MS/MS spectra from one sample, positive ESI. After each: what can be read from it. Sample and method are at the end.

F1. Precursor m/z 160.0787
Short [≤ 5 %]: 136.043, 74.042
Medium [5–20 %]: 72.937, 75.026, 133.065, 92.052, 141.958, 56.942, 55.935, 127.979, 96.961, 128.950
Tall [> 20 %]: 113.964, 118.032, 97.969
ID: No annotation. Eluted at 5.0 min.

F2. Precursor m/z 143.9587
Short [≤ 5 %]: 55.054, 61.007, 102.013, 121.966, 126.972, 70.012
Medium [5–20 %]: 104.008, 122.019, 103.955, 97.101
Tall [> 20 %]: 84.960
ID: Not annotated. Eluted at 6.8 min.

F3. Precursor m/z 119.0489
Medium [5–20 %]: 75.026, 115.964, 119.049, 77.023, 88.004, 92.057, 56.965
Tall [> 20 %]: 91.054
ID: Ion formula C8H7O+; adduct and structure open. Possibly formed in the source. Eluted at 7.1 min.
Peaks:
  119.049 = C8H7O+ (precursor)
  91.054 = C7H7+ (CO lost)

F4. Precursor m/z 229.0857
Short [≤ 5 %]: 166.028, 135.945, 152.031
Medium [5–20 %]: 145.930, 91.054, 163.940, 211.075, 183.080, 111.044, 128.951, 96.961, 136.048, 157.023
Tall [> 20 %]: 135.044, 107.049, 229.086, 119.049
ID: Ion formula C14H13O3+; adduct and structure open. Likely class: Stilbenes. Eluted at 7.2 min.
Peaks:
  229.086 = C14H13O3+ (precursor)
  211.075 = C14H11O2+ (H2O lost)
  183.080 = C13H11O+ (CH2O2 lost)
  135.044 = C8H7O2+ (C6H6O lost)
  119.049 = C8H7O+
  111.044 = C6H7O2+
  107.049 = C7H7O+
  91.054 = C7H7+

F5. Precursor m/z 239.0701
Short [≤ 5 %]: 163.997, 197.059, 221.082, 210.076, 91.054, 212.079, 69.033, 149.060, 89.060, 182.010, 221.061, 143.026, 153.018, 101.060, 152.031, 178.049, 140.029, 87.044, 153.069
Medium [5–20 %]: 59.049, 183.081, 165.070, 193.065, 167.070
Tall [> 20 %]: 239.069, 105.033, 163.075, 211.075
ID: Ion formula C15H11O3+; adduct and structure open. Eluted at 7.2 min.
Peaks:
  239.069 = C15H11O3+ (precursor)
  211.075 = C14H11O2+ (CO lost)
  197.059 = C13H9O2+ (C2H2O lost)
  193.065 = C14H9O+ (CH2O2 lost)
  183.081 = C13H11O+ (C2O2 lost)
  165.070 = C13H9+ (C2H2O3 lost)
  153.069 = C12H9+ (C3H2O3 lost)
  105.033 = C7H5O+
  91.054 = C7H7+
  69.033 = C4H5O+

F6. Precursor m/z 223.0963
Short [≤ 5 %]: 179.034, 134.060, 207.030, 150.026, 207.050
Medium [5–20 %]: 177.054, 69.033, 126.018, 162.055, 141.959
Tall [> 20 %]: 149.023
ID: C12H15O4+; most likely C12H14O4 as [M+H]+. No structure assigned. Eluted at 7.6 min.
Possible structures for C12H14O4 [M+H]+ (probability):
  Diethyl phthalate, CCOC(=O)c1ccccc1C(=O)OCC (0.48)
  Monobutyl phthalate, CCCCOC(=O)c1ccccc1C(=O)O (0.09)
  none of these (0.43)
Peaks:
  179.034 = C9H7O4+ (C3H8 lost)
  177.054 = C10H9O3+ (C2H6O lost)
  149.023 = C8H5O3+ (C4H10O lost)
  69.033 = C4H5O+

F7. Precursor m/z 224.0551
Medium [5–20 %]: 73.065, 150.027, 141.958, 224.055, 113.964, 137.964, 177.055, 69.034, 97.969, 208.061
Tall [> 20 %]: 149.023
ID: Ion formula C10H10NO5+; adduct and structure open. Eluted at 7.9 min.
Peaks:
  224.055 = C10H10NO5+ (precursor)
  149.023 = C8H5O3+ (C2H5NO2 lost)
  69.034 = C4H5O+

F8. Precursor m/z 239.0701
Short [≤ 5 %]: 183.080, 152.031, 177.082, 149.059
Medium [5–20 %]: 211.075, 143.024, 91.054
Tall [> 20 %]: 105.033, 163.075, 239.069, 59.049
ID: Ion formula C15H11O3+; adduct and structure open. Eluted at 8.2 min.
Peaks:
  239.069 = C15H11O3+ (precursor)
  211.075 = C14H11O2+ (CO lost)
  183.080 = C13H11O+ (C2O2 lost)
  105.033 = C7H5O+
  91.054 = C7H7+

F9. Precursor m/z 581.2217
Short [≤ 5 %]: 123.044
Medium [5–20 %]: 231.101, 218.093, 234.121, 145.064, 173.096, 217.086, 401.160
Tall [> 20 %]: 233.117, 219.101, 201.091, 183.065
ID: Ion formula C28H37O13+; adduct and structure open. Eluted at 8.4 min.
Peaks:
  401.160 = C22H25O7+
  233.117 = C14H17O3+
  231.101 = C14H15O3+
  219.101 = C13H15O3+
  218.093 = C13H14O3+•
  217.086 = C13H13O3+
  201.091 = C13H13O2+
  183.065 = C9H11O4+
  173.096 = C12H13O+
  145.064 = C10H9O+
  123.044 = C7H7O2+

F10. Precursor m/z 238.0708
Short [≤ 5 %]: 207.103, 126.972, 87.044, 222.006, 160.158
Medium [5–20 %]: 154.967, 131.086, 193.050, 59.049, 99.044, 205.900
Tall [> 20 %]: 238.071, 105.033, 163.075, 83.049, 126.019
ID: C11H12NO5+; most likely C11H11NO5 as [M+H]+. No structure assigned. Eluted at 8.9 min.
Peaks:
  238.071 = C11H12NO5+ (precursor)
  193.050 = C10H9O4+ (CH3NO lost)
  163.075 = C10H11O2+ (CHNO3 lost)
  131.086 = C10H11+
  126.019 = C5H4NO3+
  105.033 = C7H5O+
  99.044 = C5H7O2+
  87.044 = C4H7O2+
  83.049 = C5H7O+
  59.049 = C3H7O+

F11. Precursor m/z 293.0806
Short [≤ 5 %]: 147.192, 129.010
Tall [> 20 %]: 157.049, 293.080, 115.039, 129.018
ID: Formula C18H12O4 ([M+H]+), rings plus double bonds: 13. No structure assigned. Eluted at 8.9 min.
Peaks:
  293.080 = C18H13O4+ (precursor)
  129.018 = C5H5O4+

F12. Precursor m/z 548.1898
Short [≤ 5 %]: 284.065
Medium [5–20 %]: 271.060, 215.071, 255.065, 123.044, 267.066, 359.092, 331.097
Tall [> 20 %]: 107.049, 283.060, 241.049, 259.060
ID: C30H30NO9+; most likely C30H26O9 as [M+NH4]+. No structure assigned. Eluted at 9.1 min.
Peaks:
  359.092 = C22H15O5+
  331.097 = C21H15O4+
  283.060 = C16H11O5+
  271.060 = C15H11O5+
  267.066 = C16H11O4+
  259.060 = C14H11O5+
  255.065 = C15H11O4+
  241.049 = C14H9O4+
  215.071 = C13H11O3+
  123.044 = C7H7O2+
  107.049 = C7H7O+

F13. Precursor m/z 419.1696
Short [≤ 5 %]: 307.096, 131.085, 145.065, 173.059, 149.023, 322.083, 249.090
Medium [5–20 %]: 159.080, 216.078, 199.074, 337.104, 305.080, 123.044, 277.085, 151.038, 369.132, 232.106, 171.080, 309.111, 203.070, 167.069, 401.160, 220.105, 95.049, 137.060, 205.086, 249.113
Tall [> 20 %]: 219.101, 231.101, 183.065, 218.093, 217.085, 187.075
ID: C22H27O8+; most likely C22H26O8 as [M+H]+. No structure assigned. Eluted at 9.1 min.
Possible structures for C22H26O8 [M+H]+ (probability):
  syringaresinol, COc1cc(C2OCC3C(c4cc(OC)c(O)c(OC)c4)OCC23)cc(OC)c1O (0.30)
  COc1cc2c(c(OC)c1O)C1c3c(cc(OC)c(O)c3OC)OCC(C2)C1CO (0.08)
  COc1cc2c(c(OC)c1O)OCC1Cc3cc(OC)c(O)c(OC)c3C2C1CO (0.04)
  none of these (0.58)
Peaks:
  401.160 = C22H25O7+ (H2O lost)
  369.132 = C21H21O6+ (CH6O2 lost)
  309.111 = C19H17O4+
  307.096 = C19H15O4+
  305.080 = C19H13O4+
  231.101 = C14H15O3+
  219.101 = C13H15O3+
  218.093 = C13H14O3+•
  217.085 = C13H13O3+
  216.078 = C13H12O3+•
  205.086 = C12H13O3+
  203.070 = C12H11O3+
  199.074 = C13H11O2+
  187.075 = C12H11O2+
  183.065 = C9H11O4+
  173.059 = C11H9O2+
  171.080 = C12H11O+
  167.069 = C9H11O3+
  159.080 = C11H11O+
  151.038 = C8H7O3+
  149.023 = C8H5O3+
  145.065 = C10H9O+
  137.060 = C8H9O2+
  131.085 = C10H11+
  123.044 = C7H7O2+
  95.049 = C6H7O+

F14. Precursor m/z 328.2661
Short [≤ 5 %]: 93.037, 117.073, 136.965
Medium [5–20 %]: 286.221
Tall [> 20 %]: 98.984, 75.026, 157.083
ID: Not annotated. Eluted at 9.2 min.

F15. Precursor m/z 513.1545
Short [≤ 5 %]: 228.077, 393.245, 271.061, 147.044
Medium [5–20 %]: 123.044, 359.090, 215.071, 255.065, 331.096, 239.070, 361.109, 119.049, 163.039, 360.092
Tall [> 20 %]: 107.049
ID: C30H25O8+; most likely C30H24O8 as [M+H]+. No structure assigned. Eluted at 9.3 min.
Peaks:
  359.090 = C22H15O5+
  331.096 = C21H15O4+
  255.065 = C15H11O4+
  239.070 = C15H11O3+
  215.071 = C13H11O3+
  163.039 = C9H7O3+
  147.044 = C9H7O2+
  123.044 = C7H7O2+
  119.049 = C8H7O+
  107.049 = C7H7O+

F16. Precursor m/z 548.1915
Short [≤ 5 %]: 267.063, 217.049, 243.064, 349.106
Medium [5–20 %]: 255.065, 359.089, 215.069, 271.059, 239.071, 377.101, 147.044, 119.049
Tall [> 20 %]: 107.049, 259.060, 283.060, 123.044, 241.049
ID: C30H30NO9+; most likely C30H26O9 as [M+NH4]+. No structure assigned. Eluted at 9.5 min.
Peaks:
  377.101 = C22H17O6+
  349.106 = C21H17O5+
  283.060 = C16H11O5+
  271.059 = C15H11O5+
  259.060 = C14H11O5+
  255.065 = C15H11O4+
  243.064 = C14H11O4+
  241.049 = C14H9O4+
  239.071 = C15H11O3+
  217.049 = C12H9O4+
  215.069 = C13H11O3+
  147.044 = C9H7O2+
  123.044 = C7H7O2+
  119.049 = C8H7O+
  107.049 = C7H7O+

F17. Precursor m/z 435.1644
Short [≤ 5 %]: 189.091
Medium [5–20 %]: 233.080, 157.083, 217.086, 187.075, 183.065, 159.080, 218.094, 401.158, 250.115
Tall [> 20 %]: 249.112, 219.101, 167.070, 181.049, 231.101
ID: C22H27O9+; most likely C22H26O9 as [M+H]+. No structure assigned. Eluted at 9.5 min.
Peaks:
  249.112 = C14H17O4+
  233.080 = C13H13O4+
  231.101 = C14H15O3+
  219.101 = C13H15O3+
  218.094 = C13H14O3+•
  217.086 = C13H13O3+
  189.091 = C12H13O2+
  187.075 = C12H11O2+
  183.065 = C9H11O4+
  181.049 = C9H9O4+
  167.070 = C9H11O3+
  159.080 = C11H11O+

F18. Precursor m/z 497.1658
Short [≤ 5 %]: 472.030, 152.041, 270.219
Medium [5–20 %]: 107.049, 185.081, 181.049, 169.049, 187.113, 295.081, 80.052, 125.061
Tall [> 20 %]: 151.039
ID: C23H29O12+; most likely C23H28O12 as [M+H]+. No structure assigned. Likely class: Tannins. Eluted at 9.5 min.
Possible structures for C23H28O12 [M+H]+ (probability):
  COc1cc(C(=O)OCC2OC(Oc3cc(OC)c(OC)c(OC)c3)C(O)C(O)C2O)ccc1O (0.52)
  none of these (0.48)
Peaks:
  295.081 = C14H15O7+
  185.081 = C9H13O4+
  181.049 = C9H9O4+
  169.049 = C8H9O4+
  151.039 = C8H7O3+
  107.049 = C7H7O+

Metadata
Organisms in the study include: Aspergillaceae sp., Meruliaceae sp.
Mass spectrometer: Q Exactive Plus
Preparation in this study: Swabs extracted in ethanol, dried and reconstituted in 5% acetonitrile/water with 0.1% formic acid; wood shavings (20 mg) extracted in 50/50 methanol/water overnight; reversed-phase LC-MS/MS on Q Exactive Plus.
Sample: method: reverse phase LC-MS/MS, Q Exactive Plus; extract: ethanol swab extract; material: surface swab of wetted wood coupon (microbial growth)
Project: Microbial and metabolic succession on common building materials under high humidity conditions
Tags: metabolomics, built environment, wood
MassIVE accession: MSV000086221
